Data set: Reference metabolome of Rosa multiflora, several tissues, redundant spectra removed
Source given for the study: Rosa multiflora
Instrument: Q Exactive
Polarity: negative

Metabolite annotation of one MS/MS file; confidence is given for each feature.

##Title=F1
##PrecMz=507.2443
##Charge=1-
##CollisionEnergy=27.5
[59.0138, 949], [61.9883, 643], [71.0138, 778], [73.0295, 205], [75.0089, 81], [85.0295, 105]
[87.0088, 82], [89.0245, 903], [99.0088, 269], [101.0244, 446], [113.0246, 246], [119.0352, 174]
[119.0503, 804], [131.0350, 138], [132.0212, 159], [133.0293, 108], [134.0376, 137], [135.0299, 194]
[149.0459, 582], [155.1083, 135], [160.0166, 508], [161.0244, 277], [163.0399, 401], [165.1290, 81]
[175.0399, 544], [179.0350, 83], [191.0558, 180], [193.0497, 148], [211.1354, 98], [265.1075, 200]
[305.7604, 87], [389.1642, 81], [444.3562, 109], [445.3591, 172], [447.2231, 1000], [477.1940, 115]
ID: Ion formula C23H39O12-; adduct and structure open. (p = 0.99).
Annotated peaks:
m/z 59.0138 C2H3O2-
m/z 71.0138 C3H3O2-
m/z 73.0295 C3H5O2-
m/z 75.0089 C2H3O3-
m/z 85.0295 C4H5O2-
m/z 87.0088 C3H3O3-
m/z 89.0245 C3H5O3-
m/z 99.0088 C4H3O3-
m/z 101.0244 C4H5O3-
m/z 113.0246 C5H5O3-
m/z 119.0352 C4H7O4-
m/z 119.0503 C8H7O-
m/z 131.0350 C5H7O4-
m/z 133.0293 C8H5O2-
m/z 134.0376 C8H6O2-•
m/z 135.0299 C4H7O5-
m/z 149.0459 C5H9O5-
m/z 155.1083 C9H15O2-
m/z 161.0244 C9H5O3-
m/z 163.0399 C9H7O3-
m/z 165.1290 C11H17O-
m/z 175.0399 C10H7O3-
m/z 179.0350 C9H7O4-
m/z 191.0558 C7H11O6-
m/z 447.2231 C21H35O10- (C2H4O2 lost)

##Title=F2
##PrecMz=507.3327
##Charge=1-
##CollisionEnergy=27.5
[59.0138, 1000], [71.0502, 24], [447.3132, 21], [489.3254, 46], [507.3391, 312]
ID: Likely formula C29H48O7 ([M-H]-, ion C29H47O7-). (p = 0.82).
Annotated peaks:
m/z 59.0138 C2H3O2-
m/z 507.3391 precursor

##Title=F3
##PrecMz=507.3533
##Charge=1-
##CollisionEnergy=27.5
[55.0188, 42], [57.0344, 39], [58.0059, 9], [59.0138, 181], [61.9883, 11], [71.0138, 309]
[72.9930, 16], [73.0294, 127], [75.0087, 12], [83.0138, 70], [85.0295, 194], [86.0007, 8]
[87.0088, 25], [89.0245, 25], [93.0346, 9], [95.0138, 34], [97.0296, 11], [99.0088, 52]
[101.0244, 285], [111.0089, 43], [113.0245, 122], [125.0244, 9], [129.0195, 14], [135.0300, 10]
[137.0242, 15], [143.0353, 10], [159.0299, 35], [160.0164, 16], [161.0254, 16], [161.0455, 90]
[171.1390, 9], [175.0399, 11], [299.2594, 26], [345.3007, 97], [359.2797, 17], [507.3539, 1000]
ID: Ion formula C26H51O9-; adduct and structure open. (p = 0.99).
Annotated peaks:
m/z 55.0188 C3H3O-
m/z 57.0344 C3H5O-
m/z 59.0138 C2H3O2-
m/z 71.0138 C3H3O2-
m/z 72.9930 C2HO3-
m/z 73.0294 C3H5O2-
m/z 83.0138 C4H3O2-
m/z 85.0295 C4H5O2-
m/z 87.0088 C3H3O3-
m/z 89.0245 C3H5O3-
m/z 95.0138 C5H3O2-
m/z 99.0088 C4H3O3-
m/z 101.0244 C4H5O3-
m/z 111.0089 C5H3O3-
m/z 113.0245 C5H5O3-
m/z 129.0195 C5H5O4-
m/z 137.0242 C7H5O3-
m/z 159.0299 C6H7O5-
m/z 161.0254 C9H5O3-
m/z 161.0455 C6H9O5-
m/z 299.2594 C18H35O3-
m/z 345.3007 C20H41O4-
m/z 359.2797 C20H39O5-
m/z 507.3539 precursor

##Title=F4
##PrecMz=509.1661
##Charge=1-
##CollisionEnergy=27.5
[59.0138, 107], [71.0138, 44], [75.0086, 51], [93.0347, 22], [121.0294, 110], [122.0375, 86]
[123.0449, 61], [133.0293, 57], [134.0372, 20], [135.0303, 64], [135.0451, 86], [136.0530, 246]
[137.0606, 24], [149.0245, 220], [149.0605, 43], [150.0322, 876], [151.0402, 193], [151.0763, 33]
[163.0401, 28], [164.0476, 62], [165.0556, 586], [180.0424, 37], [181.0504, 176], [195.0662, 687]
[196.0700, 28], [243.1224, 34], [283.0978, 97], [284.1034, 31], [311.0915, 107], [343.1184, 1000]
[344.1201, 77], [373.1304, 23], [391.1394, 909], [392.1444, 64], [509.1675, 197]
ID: Likely formula C24H30O12 ([M-H]-, ion C24H29O12-). (p = 0.81).
Annotated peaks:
m/z 59.0138 C2H3O2-
m/z 71.0138 C3H3O2-
m/z 75.0086 C2H3O3-
m/z 121.0294 C7H5O2-
m/z 123.0449 C7H7O2-
m/z 133.0293 C8H5O2-
m/z 135.0303 C4H7O5-
m/z 135.0451 C8H7O2-
m/z 136.0530 C8H8O2-•
m/z 149.0245 C8H5O3-
m/z 149.0605 C9H9O2-
m/z 150.0322 C8H6O3-•
m/z 151.0402 C8H7O3-
m/z 165.0556 C9H9O3-
m/z 181.0504 C9H9O4-
m/z 195.0662 C10H11O4-
m/z 283.0978 C17H15O4-
m/z 343.1184 C19H19O6-
m/z 391.1394 C20H23O8-
m/z 509.1675 precursor

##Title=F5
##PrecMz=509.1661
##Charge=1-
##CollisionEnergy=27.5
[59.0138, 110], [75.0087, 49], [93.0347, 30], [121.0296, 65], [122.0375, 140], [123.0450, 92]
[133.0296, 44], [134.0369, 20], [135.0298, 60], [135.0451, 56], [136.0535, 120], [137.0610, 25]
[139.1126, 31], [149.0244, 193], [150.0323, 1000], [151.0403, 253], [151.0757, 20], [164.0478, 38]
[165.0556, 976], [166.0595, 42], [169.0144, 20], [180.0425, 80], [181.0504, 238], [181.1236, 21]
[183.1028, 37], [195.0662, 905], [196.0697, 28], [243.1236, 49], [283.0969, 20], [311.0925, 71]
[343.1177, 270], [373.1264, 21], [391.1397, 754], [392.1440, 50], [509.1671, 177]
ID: Likely formula C24H30O12 ([M-H]-, ion C24H29O12-). (p = 0.81).
Annotated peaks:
m/z 59.0138 C2H3O2-
m/z 75.0087 C2H3O3-
m/z 121.0296 C7H5O2-
m/z 122.0375 C7H6O2-•
m/z 123.0450 C7H7O2-
m/z 133.0296 C8H5O2-
m/z 135.0298 C4H7O5-
m/z 135.0451 C8H7O2-
m/z 136.0535 C8H8O2-•
m/z 149.0244 C8H5O3-
m/z 150.0323 C8H6O3-•
m/z 151.0403 C8H7O3-
m/z 165.0556 C9H9O3-
m/z 181.0504 C9H9O4-
m/z 195.0662 C10H11O4-
m/z 243.1236 C12H19O5-
m/z 311.0925 C18H15O5-
m/z 391.1397 C20H23O8-
m/z 509.1671 precursor

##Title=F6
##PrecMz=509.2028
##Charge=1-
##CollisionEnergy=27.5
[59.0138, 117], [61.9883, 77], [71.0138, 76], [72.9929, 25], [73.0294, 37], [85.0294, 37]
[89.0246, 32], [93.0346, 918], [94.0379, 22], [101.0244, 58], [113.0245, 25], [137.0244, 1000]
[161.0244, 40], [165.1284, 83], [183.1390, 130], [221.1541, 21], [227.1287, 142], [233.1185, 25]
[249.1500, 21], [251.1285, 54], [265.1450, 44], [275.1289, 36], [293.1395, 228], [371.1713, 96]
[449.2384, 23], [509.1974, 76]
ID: Likely formula C25H34O11 ([M-H]-, ion C25H33O11-). (p = 0.95).
Annotated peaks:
m/z 59.0138 C2H3O2-
m/z 71.0138 C3H3O2-
m/z 93.0346 C6H5O-
m/z 101.0244 C4H5O3-
m/z 137.0244 C7H5O3-
m/z 161.0244 C9H5O3-
m/z 165.1284 C11H17O-
m/z 183.1390 C11H19O2-
m/z 227.1287 C12H19O4-
m/z 251.1285 C14H19O4-
m/z 265.1450 C15H21O4-
m/z 293.1395 C16H21O5-
m/z 371.1713 C18H27O8-

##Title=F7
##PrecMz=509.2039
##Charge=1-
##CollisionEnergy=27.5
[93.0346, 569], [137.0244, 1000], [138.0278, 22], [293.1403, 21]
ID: Likely formula C25H34O11 ([M-H]-, ion C25H33O11-). (p = 0.98).
Annotated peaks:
m/z 93.0346 C6H5O-
m/z 137.0244 C7H5O3-

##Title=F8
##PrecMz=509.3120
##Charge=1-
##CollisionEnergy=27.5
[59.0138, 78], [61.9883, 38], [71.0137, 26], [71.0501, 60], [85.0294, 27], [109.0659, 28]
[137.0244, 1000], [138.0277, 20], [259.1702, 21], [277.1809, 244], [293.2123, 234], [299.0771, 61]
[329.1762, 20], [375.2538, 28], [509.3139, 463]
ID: Tentative composition C28H45O8-. (p = 0.82).
Annotated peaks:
m/z 59.0138 C2H3O2-
m/z 71.0501 C4H7O-
m/z 137.0244 C7H5O3-
m/z 277.1809 C17H25O3-
m/z 293.2123 C18H29O3-
m/z 299.0771 C13H15O8-
m/z 509.3139 precursor

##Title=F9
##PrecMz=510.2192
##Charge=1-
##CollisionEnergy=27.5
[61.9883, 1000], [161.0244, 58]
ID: The ion is best explained as C21H36NO13-.
Annotated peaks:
m/z 161.0244 C9H5O3-

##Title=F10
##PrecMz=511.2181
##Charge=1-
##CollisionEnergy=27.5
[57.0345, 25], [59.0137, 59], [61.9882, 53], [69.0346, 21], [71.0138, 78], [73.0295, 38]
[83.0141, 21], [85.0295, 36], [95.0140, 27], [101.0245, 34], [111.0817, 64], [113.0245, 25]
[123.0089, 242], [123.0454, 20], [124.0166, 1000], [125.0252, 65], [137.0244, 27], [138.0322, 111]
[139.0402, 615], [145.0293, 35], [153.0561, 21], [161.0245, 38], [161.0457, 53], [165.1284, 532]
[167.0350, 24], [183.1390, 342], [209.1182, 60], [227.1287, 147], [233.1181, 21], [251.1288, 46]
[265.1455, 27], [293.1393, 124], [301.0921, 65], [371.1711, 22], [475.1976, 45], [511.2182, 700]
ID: Likely formula C25H36O11 ([M-H]-, ion C25H35O11-). (p = 0.95).
Annotated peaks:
m/z 59.0137 C2H3O2-
m/z 71.0138 C3H3O2-
m/z 111.0817 C7H11O-
m/z 124.0166 C6H4O3-•
m/z 125.0252 C6H5O3-
m/z 138.0322 C7H6O3-•
m/z 139.0402 C7H7O3-
m/z 161.0457 C6H9O5-
m/z 165.1284 C11H17O-
m/z 183.1390 C11H19O2-
m/z 209.1182 C12H17O3-
m/z 227.1287 C12H19O4-
m/z 251.1288 C14H19O4-
m/z 293.1393 C16H21O5-
m/z 475.1976 C25H31O9- (2 H2O lost)
m/z 511.2182 precursor

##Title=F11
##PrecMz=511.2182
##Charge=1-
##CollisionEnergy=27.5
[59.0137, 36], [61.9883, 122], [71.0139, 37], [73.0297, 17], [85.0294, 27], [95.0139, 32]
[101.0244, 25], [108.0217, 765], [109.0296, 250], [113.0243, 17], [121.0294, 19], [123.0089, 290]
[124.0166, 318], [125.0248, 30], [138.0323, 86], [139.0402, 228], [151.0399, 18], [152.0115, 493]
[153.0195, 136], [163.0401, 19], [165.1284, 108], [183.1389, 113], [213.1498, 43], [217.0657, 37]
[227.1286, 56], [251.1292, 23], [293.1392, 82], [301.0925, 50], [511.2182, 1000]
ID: Ion formula C25H35O11-; adduct and structure open. (p = 0.95).
Annotated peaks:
m/z 59.0137 C2H3O2-
m/z 71.0139 C3H3O2-
m/z 95.0139 C5H3O2-
m/z 108.0217 C6H4O2-•
m/z 109.0296 C6H5O2-
m/z 124.0166 C6H4O3-•
m/z 138.0323 C7H6O3-•
m/z 139.0402 C7H7O3-
m/z 152.0115 C7H4O4-•
m/z 153.0195 C7H5O4-
m/z 165.1284 C11H17O-
m/z 183.1389 C11H19O2-
m/z 213.1498 C12H21O3-
m/z 217.0657 C16H9O-
m/z 227.1286 C12H19O4-
m/z 293.1392 C16H21O5-
m/z 301.0925 C13H17O8-
m/z 511.2182 precursor

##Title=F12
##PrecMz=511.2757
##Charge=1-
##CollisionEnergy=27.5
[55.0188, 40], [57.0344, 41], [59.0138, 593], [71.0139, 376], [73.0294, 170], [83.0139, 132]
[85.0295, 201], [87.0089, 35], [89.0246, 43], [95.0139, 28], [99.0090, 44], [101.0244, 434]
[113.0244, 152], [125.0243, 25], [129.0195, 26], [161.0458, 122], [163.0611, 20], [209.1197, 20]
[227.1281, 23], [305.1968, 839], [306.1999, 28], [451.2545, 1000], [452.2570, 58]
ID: Ion formula C23H43O12-; adduct and structure open. Likely class: Fatty Acyls. (p = 0.97).
Annotated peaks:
m/z 55.0188 C3H3O-
m/z 57.0344 C3H5O-
m/z 59.0138 C2H3O2-
m/z 71.0139 C3H3O2-
m/z 73.0294 C3H5O2-
m/z 83.0139 C4H3O2-
m/z 85.0295 C4H5O2-
m/z 89.0246 C3H5O3-
m/z 99.0090 C4H3O3-
m/z 101.0244 C4H5O3-
m/z 113.0244 C5H5O3-
m/z 161.0458 C6H9O5-
m/z 305.1968 C15H29O6-
m/z 451.2545 C21H39O10- (C2H4O2 lost)

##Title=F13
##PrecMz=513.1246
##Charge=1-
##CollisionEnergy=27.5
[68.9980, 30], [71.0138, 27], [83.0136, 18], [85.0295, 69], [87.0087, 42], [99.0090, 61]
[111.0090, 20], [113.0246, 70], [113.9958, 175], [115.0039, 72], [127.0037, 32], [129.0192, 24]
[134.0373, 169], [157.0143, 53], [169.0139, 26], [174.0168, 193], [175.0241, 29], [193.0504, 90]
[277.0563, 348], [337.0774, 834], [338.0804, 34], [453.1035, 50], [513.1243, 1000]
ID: Likely formula C22H26O14 ([M-H]-, ion C22H25O14-). (p = 0.99).
Annotated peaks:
m/z 85.0295 C4H5O2-
m/z 87.0087 C3H3O3-
m/z 99.0090 C4H3O3-
m/z 113.0246 C5H5O3-
m/z 113.9958 C4H2O4-•
m/z 115.0039 C4H3O4-
m/z 134.0373 C8H6O2-•
m/z 157.0143 C6H5O5-
m/z 174.0168 C6H6O6-•
m/z 193.0504 C10H9O4-
m/z 277.0563 C10H13O9-
m/z 337.0774 C12H17O11-
m/z 453.1035 C20H21O12- (C2H4O2 lost)
m/z 513.1243 precursor

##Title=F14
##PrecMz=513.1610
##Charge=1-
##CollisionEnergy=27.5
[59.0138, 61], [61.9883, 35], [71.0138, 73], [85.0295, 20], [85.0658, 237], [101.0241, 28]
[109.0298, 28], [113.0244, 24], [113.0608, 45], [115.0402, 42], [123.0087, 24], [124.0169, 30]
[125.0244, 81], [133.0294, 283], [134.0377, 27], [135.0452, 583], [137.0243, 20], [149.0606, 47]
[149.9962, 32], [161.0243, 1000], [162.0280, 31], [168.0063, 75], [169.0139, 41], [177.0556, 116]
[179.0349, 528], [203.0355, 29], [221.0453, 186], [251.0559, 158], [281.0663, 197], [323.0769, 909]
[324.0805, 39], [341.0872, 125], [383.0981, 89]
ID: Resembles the [M-H]- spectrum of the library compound (CC(COC1OC(COC(=O)C=Cc2ccc(O)c(O)c2)C(O)C(O)C1O)C1(O)COC(=O)C1, m/z 483.1508); the precursor differs by +CH2O. (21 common, 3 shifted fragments) Formula C23H30O13, [M-H]-. The formula is firmer than the structure.
Annotated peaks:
m/z 59.0138 C2H3O2-
m/z 71.0138 C3H3O2-
m/z 85.0295 C4H5O2-
m/z 101.0241 C4H5O3-
m/z 109.0298 C6H5O2-
m/z 113.0244 C5H5O3-
m/z 115.0402 C5H7O3-
m/z 133.0294 C8H5O2-
m/z 135.0452 C8H7O2-
m/z 137.0243 C7H5O3-
m/z 149.0606 C9H9O2-
m/z 161.0243 C9H5O3-
m/z 177.0556 C10H9O3-
m/z 179.0349 C9H7O4-
m/z 203.0355 C11H7O4-
m/z 221.0453 C11H9O5-
m/z 251.0559 C12H11O6-
m/z 281.0663 C13H13O7-
m/z 323.0769 C15H15O8-

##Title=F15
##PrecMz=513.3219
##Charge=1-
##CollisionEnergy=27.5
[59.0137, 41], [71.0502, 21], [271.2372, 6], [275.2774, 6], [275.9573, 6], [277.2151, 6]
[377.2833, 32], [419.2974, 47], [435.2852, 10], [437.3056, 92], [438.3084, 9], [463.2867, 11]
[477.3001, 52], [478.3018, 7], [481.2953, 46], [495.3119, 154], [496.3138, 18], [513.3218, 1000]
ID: Ion formula C31H45O6-; adduct and structure open. (p = 0.98).
Annotated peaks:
m/z 59.0137 C2H3O2-
m/z 71.0502 C4H7O-
m/z 419.2974 C29H39O2- (C2H6O4 lost)
m/z 437.3056 C29H41O3- (C2H4O3 lost)
m/z 463.2867 C30H39O4- (CH6O2 lost)
m/z 481.2953 C30H41O5- (CH4O lost)
m/z 495.3119 C31H43O5- (H2O lost)
m/z 513.3218 precursor

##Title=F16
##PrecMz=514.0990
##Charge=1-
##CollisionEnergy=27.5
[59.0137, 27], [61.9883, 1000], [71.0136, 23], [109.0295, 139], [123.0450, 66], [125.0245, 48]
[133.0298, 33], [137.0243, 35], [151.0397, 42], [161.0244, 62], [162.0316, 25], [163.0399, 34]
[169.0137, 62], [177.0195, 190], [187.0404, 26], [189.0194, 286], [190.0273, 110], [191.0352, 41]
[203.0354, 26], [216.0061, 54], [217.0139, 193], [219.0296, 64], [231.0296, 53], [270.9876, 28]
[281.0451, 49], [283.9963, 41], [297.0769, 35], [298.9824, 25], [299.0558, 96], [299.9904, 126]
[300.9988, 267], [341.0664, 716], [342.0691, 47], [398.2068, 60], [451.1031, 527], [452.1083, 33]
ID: Tentative composition C24H20NO12-. (p = 0.51).
Annotated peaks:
m/z 109.0295 C6H5O2-
m/z 123.0450 C7H7O2-
m/z 125.0245 C6H5O3-
m/z 151.0397 C8H7O3-
m/z 161.0244 C9H5O3-
m/z 169.0137 C7H5O5-
m/z 177.0195 C9H5O4-
m/z 190.0273 C10H6O4-•
m/z 191.0352 C10H7O4-
m/z 219.0296 C11H7O5-
m/z 231.0296 C12H7O5-
m/z 281.0451 C16H9O5-
m/z 299.0558 C16H11O6-
m/z 341.0664 C18H13O7-

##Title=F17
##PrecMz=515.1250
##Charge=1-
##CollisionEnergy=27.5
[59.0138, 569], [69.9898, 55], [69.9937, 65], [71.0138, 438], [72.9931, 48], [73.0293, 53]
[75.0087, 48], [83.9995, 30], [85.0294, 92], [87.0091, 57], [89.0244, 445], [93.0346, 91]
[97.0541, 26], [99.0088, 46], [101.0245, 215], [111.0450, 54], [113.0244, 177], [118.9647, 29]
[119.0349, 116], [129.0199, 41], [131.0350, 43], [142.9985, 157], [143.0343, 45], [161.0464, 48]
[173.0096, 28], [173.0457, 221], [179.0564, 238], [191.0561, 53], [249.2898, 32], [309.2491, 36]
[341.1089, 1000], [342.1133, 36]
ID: Ion formula C18H27O17-; adduct and structure open. (p = 0.97).
Annotated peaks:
m/z 59.0138 C2H3O2-
m/z 71.0138 C3H3O2-
m/z 72.9931 C2HO3-
m/z 73.0293 C3H5O2-
m/z 75.0087 C2H3O3-
m/z 85.0294 C4H5O2-
m/z 87.0091 C3H3O3-
m/z 89.0244 C3H5O3-
m/z 93.0346 C6H5O-
m/z 99.0088 C4H3O3-
m/z 101.0245 C4H5O3-
m/z 111.0450 C6H7O2-
m/z 113.0244 C5H5O3-
m/z 119.0349 C4H7O4-
m/z 129.0199 C5H5O4-
m/z 131.0350 C5H7O4-
m/z 142.9985 C5H3O5-
m/z 143.0343 C6H7O4-
m/z 161.0464 C6H9O5-
m/z 173.0457 C7H9O5-
m/z 179.0564 C6H11O6-
m/z 191.0561 C7H11O6-
m/z 341.1089 C12H21O11-

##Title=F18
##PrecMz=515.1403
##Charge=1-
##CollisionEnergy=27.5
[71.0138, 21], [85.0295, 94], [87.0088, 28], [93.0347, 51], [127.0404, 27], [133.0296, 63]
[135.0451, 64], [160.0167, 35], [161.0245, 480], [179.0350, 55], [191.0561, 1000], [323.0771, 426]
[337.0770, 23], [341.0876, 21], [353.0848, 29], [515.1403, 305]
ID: Ion formula C22H27O14-; adduct and structure open. (p = 1.00).
Annotated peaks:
m/z 85.0295 C4H5O2-
m/z 93.0347 C6H5O-
m/z 133.0296 C8H5O2-
m/z 135.0451 C8H7O2-
m/z 161.0245 C9H5O3-
m/z 179.0350 C9H7O4-
m/z 191.0561 C7H11O6-
m/z 323.0771 C15H15O8-
m/z 515.1403 precursor
